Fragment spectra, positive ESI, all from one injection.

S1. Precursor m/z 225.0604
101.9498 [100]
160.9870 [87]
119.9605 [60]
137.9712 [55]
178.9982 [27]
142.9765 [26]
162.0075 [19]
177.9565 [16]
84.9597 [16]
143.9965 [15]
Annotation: Not annotated. Eluted at 331 s.

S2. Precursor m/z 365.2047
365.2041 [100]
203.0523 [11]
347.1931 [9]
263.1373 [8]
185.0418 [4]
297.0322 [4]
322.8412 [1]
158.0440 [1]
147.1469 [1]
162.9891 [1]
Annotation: Unassigned. Eluted at 335 s.

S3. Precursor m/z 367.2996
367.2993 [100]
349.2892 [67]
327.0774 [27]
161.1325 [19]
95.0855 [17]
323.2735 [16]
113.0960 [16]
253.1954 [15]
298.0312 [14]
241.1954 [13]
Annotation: Fragments: 349.2892 C26H37+, 161.1325 C12H17+, 95.0855 C7H11+. The ion is C26H39O+. Class: Steroids and steroid derivatives. Eluted at 330 s.

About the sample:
Species named by the depositors: Mammalia
Instrument: Q Exactive
Study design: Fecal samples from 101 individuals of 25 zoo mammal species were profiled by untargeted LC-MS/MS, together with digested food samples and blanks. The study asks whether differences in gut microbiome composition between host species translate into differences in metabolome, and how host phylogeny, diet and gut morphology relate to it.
Material: in vitro digested food
Extract: 50% methanol
Method: LC-MS/MS, Q Exactive, DDA
Dataset: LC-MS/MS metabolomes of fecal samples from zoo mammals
